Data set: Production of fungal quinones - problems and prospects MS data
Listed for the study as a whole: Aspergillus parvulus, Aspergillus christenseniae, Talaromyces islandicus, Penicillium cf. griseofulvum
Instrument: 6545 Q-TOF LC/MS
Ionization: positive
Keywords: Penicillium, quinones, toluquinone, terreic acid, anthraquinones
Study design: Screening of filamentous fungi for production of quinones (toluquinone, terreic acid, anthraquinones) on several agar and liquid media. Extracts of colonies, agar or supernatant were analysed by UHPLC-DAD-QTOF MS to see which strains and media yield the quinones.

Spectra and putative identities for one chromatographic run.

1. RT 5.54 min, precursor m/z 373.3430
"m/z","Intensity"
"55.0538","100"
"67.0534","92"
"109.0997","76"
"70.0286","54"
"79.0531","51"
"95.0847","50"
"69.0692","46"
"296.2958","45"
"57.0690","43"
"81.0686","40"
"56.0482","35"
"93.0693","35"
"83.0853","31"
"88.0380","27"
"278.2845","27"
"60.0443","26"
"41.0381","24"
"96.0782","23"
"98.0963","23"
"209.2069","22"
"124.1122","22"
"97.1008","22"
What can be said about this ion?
Ion C21H45N2O3+, likely [M+H]+ of C21H44N2O3; structure open. Class: Fatty Acyls.

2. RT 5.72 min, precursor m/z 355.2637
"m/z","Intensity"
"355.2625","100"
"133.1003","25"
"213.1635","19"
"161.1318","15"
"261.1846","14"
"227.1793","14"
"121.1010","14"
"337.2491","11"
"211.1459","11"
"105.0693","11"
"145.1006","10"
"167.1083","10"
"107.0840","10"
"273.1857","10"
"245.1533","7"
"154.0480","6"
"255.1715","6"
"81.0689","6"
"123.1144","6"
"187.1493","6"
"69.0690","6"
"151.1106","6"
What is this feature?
Best ion formula, uncertain: C24H35O2+.

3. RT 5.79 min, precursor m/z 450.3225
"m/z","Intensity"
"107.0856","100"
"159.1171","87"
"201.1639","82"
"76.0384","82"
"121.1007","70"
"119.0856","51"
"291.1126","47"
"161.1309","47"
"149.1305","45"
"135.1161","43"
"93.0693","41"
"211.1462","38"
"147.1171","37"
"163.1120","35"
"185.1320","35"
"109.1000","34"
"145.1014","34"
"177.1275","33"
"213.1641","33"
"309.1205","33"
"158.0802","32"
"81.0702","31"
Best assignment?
glycodeoxycholic acid, CC(CCC(=O)NCC(=O)O)C1CCC2C3CCC4CC(O)CCC4(C)C3CC(O)C12C or a close isomer (C26H43NO5, [M+H]+). Class: Steroids and steroid derivatives.

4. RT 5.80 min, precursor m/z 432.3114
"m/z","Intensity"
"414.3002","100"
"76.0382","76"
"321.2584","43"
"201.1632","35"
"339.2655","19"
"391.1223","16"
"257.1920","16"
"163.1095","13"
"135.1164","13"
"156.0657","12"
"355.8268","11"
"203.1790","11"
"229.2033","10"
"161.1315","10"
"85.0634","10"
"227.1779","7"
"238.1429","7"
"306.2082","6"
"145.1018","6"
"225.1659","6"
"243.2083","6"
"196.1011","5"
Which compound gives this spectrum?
Glycoursodeoxycholic acid, CC(CCC(=O)NCC(=O)O)C1CCC2C3C(O)CC4CC(O)CCC4(C)C3CCC12C or a close isomer (C26H43NO5, [M+H-H2O]+). Class: Steroids and steroid derivatives.
Chance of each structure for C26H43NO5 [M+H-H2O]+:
Glycoursodeoxycholic acid, CC(CCC(=O)NCC(=O)O)C1CCC2C3C(O)CC4CC(O)CCC4(C)C3CCC12C: 48%
Glycohyodeoxycholic acid, CC(CCC(=O)NCC(=O)O)C1CCC2C3CC(O)C4CC(O)CCC4(C)C3CCC12C: 4%
glycodeoxycholic acid, CC(CCC(=O)NCC(=O)O)C1CCC2C3CCC4CC(O)CCC4(C)C3CC(O)C12C: 4%
something else: 44%

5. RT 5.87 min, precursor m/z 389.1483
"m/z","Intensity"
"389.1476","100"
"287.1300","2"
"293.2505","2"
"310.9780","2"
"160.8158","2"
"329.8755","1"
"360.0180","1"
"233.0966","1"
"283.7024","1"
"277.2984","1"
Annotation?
Unassigned.

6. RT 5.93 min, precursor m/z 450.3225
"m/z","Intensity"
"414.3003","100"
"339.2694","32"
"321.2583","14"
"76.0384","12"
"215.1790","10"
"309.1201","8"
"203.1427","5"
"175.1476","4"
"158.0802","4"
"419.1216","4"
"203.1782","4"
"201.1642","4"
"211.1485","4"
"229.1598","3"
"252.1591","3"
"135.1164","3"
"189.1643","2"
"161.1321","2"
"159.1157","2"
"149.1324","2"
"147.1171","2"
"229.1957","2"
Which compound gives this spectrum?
Glycoursodeoxycholic acid, CC(CCC(=O)NCC(=O)O)C1CCC2C3C(O)CC4CC(O)CCC4(C)C3CCC12C or a close isomer (C26H43NO5, [M+H]+). Class: Steroids and steroid derivatives.
Chance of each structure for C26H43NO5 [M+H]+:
glycodeoxycholic acid, CC(CCC(=O)NCC(=O)O)C1CCC2C3CCC4CC(O)CCC4(C)C3CC(O)C12C: 30%
Glycoursodeoxycholic acid, CC(CCC(=O)NCC(=O)O)C1CCC2C3C(O)CC4CC(O)CCC4(C)C3CCC12C: 11%
something else: 59%

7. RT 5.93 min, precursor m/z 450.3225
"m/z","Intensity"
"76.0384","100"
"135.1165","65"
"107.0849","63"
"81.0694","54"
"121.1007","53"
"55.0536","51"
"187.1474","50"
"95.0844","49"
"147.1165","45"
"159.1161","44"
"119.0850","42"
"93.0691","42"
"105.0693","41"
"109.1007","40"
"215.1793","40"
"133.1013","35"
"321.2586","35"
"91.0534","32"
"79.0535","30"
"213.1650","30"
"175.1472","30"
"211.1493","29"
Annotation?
[M+H]+ of glycodeoxycholic acid (C26H43NO5); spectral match. CC(CCC(=O)NCC(=O)O)C1CCC2C3CCC4CC(O)CCC4(C)C3CC(O)C12C The isomer Glycoursodeoxycholic acid (CC(CCC(=O)NCC(=O)O)C1CCC2C3C(O)CC4CC(O)CCC4(C)C3CCC12C) fits about as well. (Lipids and lipid-like molecules > Steroids and steroid derivatives)

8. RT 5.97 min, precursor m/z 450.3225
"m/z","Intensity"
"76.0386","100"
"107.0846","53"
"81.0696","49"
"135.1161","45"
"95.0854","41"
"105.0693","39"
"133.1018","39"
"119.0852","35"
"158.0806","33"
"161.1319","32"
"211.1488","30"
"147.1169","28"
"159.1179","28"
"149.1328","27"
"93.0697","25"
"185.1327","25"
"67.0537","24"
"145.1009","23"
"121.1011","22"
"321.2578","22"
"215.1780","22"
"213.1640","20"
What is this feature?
glycodeoxycholic acid, CC(CCC(=O)NCC(=O)O)C1CCC2C3CCC4CC(O)CCC4(C)C3CC(O)C12C or a close isomer (C26H43NO5, [M+H]+). Class: Steroids and steroid derivatives.

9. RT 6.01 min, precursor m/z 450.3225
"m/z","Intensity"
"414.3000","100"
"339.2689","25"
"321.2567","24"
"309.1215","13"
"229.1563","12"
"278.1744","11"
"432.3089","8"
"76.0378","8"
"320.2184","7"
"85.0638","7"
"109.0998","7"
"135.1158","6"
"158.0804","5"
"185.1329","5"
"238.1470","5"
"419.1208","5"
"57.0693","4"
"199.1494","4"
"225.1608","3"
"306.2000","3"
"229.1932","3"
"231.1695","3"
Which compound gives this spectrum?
Formula C26H43NO5, ion [M+H]+. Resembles glycodeoxycholic acid (CC(CCC(=O)NCC(=O)O)C1CCC2C3CCC4CC(O)CCC4(C)C3CC(O)C12C) but not peak for peak; possibly an isomer. The isomer Glycoursodeoxycholic acid (CC(CCC(=O)NCC(=O)O)C1CCC2C3C(O)CC4CC(O)CCC4(C)C3CCC12C) fits about as well. (Lipids and lipid-like molecules > Steroids and steroid derivatives)

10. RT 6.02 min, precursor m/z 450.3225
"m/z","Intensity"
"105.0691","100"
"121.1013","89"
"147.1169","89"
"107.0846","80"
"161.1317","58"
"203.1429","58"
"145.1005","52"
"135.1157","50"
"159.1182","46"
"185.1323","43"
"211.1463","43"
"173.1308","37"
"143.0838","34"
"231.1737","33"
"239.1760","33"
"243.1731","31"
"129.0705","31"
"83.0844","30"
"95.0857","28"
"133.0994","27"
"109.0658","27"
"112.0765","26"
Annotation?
glycodeoxycholic acid, CC(CCC(=O)NCC(=O)O)C1CCC2C3CCC4CC(O)CCC4(C)C3CC(O)C12C or a close isomer (C26H43NO5, [M+H]+). Class: Steroids and steroid derivatives.
Chance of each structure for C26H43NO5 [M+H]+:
glycodeoxycholic acid, CC(CCC(=O)NCC(=O)O)C1CCC2C3CCC4CC(O)CCC4(C)C3CC(O)C12C: 28%
something else: 72%

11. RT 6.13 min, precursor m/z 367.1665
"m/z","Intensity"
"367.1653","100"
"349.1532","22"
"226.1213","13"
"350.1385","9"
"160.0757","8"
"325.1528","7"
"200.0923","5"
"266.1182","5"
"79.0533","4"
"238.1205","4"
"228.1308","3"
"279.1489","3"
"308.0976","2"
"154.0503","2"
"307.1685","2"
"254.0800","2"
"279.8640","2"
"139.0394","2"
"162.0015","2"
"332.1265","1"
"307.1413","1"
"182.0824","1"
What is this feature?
Ion C21H23N2O4+, likely [M+H]+ of C21H22N2O4; structure open. Class: Isoindoles and derivatives.
Chance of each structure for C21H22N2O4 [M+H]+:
Speradine a, CC(=O)C1=C(O)C2C3C4C(=O)N(C)c5cccc(c54)CC3C(C)(C)N2C1=O: 39%
something else: 61%

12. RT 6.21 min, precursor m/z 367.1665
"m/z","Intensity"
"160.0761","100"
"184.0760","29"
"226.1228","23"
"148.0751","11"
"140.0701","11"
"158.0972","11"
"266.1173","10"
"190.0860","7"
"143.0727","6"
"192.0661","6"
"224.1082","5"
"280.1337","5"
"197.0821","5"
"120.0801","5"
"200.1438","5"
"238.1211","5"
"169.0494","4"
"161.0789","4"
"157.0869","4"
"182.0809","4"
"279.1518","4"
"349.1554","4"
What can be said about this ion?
Ion C21H23N2O4+, likely [M+H]+ of C21H22N2O4; structure open.
Chance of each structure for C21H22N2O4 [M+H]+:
Speradine a, CC(=O)C1=C(O)C2C3C4C(=O)N(C)c5cccc(c54)CC3C(C)(C)N2C1=O: 42%
something else: 58%

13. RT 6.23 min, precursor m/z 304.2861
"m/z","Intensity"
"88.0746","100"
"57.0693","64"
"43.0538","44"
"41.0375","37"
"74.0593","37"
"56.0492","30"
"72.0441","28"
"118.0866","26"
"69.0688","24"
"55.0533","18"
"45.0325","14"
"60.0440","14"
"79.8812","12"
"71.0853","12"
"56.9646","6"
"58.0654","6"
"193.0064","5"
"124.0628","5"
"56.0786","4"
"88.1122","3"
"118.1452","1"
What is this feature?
The ion is C17H38NO3+. Class: Organonitrogen compounds.
Chance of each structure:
dodecyl-bis(2-hydroxyethyl)-(hydroxymethyl)azanium, CCCCCCCCCCCC[N+](CO)(CCO)CCO as [M]+: 18%
N,N-bis(2-hydroxyethyl)tridecan-1-amine oxide, CCCCCCCCCCCCC[N+]([O-])(CCO)CCO as [M+H]+: 5%
CCCCCCCCCCCCO[N+](C)(CCO)CCO as [M]+ (in silico): 4%
something else: 73%

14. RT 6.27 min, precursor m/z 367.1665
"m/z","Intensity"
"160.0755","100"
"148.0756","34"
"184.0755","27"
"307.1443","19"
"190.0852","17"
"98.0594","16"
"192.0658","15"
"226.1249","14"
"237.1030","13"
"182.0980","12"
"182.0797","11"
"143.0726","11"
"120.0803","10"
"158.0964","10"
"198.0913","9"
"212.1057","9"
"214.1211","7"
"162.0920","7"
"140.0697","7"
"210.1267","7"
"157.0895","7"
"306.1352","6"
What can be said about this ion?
Ion C21H23N2O4+, likely [M+H]+ of C21H22N2O4; structure open.
Chance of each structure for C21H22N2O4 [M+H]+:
Speradine a, CC(=O)C1=C(O)C2C3C4C(=O)N(C)c5cccc(c54)CC3C(C)(C)N2C1=O: 42%
something else: 58%

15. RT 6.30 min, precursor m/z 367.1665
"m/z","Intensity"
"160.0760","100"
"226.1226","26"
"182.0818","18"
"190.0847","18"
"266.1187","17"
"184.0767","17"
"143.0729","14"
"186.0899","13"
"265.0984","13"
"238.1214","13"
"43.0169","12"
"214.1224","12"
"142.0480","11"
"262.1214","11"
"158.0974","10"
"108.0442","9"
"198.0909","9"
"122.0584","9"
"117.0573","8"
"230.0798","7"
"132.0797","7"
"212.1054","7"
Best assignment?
Ion C21H23N2O4+, likely [M+H]+ of C21H22N2O4; structure open.
Chance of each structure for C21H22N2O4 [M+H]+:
Speradine a, CC(=O)C1=C(O)C2C3C4C(=O)N(C)c5cccc(c54)CC3C(C)(C)N2C1=O: 42%
something else: 58%

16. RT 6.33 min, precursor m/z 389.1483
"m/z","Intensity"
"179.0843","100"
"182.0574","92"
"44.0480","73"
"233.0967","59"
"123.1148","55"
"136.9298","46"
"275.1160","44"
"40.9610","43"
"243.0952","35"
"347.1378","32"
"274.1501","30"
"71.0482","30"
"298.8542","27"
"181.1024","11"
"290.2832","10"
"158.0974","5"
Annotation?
Ion C21H22N2NaO4+, likely [M+Na]+ of C21H22N2O4; structure open. Class: Isoindoles and derivatives. Another ion of the same compound would help confirm this.

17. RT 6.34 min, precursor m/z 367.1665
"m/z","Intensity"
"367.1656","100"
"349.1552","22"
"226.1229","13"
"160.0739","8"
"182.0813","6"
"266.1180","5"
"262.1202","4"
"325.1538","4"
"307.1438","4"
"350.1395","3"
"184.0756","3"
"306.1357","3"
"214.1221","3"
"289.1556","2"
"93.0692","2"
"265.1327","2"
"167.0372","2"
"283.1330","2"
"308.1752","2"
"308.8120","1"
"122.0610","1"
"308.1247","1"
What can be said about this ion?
Ion C21H23N2O4+, likely [M+H]+ of C21H22N2O4; structure open. Class: Isoindoles and derivatives.
Chance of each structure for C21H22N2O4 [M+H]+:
Speradine a, CC(=O)C1=C(O)C2C3C4C(=O)N(C)c5cccc(c54)CC3C(C)(C)N2C1=O: 39%
something else: 61%

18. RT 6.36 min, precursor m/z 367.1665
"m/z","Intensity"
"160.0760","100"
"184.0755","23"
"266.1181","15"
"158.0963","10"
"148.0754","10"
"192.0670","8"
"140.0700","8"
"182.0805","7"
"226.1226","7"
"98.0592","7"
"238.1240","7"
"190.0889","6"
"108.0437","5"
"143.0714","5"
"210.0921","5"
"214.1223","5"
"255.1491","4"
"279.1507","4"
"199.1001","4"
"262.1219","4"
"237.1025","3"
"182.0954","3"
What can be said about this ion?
Ion C21H23N2O4+, likely [M+H]+ of C21H22N2O4; structure open.
Chance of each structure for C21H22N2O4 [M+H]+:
Speradine a, CC(=O)C1=C(O)C2C3C4C(=O)N(C)c5cccc(c54)CC3C(C)(C)N2C1=O: 42%
something else: 58%

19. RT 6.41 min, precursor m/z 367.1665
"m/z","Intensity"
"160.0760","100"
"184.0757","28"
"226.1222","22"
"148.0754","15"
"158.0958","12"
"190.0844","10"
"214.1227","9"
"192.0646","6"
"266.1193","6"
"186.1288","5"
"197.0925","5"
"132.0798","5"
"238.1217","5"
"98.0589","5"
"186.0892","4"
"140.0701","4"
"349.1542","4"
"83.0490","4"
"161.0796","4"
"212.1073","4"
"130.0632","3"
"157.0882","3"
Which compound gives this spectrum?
Ion C21H23N2O4+, likely [M+H]+ of C21H22N2O4; structure open.
Chance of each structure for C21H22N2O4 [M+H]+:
Speradine a, CC(=O)C1=C(O)C2C3C4C(=O)N(C)c5cccc(c54)CC3C(C)(C)N2C1=O: 42%
something else: 58%

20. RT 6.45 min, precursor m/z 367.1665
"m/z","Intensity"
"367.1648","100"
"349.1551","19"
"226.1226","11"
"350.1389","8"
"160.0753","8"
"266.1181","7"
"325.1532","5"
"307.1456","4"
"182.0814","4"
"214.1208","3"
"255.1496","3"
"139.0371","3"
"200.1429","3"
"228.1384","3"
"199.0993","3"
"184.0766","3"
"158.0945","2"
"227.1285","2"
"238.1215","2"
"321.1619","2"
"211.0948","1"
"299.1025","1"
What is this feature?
Ion C21H23N2O4+, likely [M+H]+ of C21H22N2O4; structure open. Class: Isoindoles and derivatives.
Chance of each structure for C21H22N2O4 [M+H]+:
Speradine a, CC(=O)C1=C(O)C2C3C4C(=O)N(C)c5cccc(c54)CC3C(C)(C)N2C1=O: 40%
something else: 60%

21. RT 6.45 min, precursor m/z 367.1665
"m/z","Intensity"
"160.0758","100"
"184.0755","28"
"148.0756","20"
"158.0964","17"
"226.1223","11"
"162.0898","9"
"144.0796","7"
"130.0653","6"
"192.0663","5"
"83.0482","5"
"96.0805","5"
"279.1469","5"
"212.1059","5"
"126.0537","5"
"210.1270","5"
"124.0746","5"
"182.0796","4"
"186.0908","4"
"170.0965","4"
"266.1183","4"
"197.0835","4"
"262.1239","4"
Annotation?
Ion C21H23N2O4+, likely [M+H]+ of C21H22N2O4; structure open.
Chance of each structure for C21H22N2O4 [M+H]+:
Speradine a, CC(=O)C1=C(O)C2C3C4C(=O)N(C)c5cccc(c54)CC3C(C)(C)N2C1=O: 42%
something else: 58%

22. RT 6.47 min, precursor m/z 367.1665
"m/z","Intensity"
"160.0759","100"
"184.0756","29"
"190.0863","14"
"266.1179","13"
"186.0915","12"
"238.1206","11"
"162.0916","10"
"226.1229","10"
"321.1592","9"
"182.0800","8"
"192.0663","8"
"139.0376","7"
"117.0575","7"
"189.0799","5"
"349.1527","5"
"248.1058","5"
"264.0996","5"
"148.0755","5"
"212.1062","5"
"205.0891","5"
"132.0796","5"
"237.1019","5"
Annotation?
Ion C21H23N2O4+, likely [M+H]+ of C21H22N2O4; structure open.
Chance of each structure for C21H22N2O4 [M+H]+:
Speradine a, CC(=O)C1=C(O)C2C3C4C(=O)N(C)c5cccc(c54)CC3C(C)(C)N2C1=O: 42%
something else: 58%

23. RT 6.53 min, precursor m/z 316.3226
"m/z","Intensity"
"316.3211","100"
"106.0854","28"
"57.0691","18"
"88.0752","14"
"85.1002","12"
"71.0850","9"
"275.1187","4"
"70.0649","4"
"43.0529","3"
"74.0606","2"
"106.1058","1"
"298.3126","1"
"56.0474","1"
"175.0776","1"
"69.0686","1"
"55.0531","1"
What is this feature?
The ion is C19H42NO2+.

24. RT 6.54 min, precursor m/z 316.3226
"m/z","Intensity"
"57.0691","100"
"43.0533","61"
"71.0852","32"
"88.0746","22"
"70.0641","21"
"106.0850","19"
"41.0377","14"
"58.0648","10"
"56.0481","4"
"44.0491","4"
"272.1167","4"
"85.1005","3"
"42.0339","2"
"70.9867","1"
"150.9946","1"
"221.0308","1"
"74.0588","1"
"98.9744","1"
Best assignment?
Ion C19H42NO2+, likely [M+H]+ of C19H41NO2; structure open. Class: Organonitrogen compounds.
Chance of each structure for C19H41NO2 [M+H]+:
2-[2-hydroxyethyl(pentadecyl)amino]ethanol, CCCCCCCCCCCCCCCN(CCO)CCO: 44%
2-[2-hydroxyethyl(13-methyltetradecyl)amino]ethanol, CC(C)CCCCCCCCCCCCN(CCO)CCO: 4%
something else: 52%

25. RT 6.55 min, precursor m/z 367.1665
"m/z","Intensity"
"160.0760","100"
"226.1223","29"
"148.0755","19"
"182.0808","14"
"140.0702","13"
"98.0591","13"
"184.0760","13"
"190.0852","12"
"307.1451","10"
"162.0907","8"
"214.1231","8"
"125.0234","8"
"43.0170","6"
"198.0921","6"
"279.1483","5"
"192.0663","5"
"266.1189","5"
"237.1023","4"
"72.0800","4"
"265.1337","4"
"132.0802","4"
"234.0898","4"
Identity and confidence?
Ion C21H23N2O4+, likely [M+H]+ of C21H22N2O4; structure open.
Chance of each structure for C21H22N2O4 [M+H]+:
Speradine a, CC(=O)C1=C(O)C2C3C4C(=O)N(C)c5cccc(c54)CC3C(C)(C)N2C1=O: 42%
something else: 58%
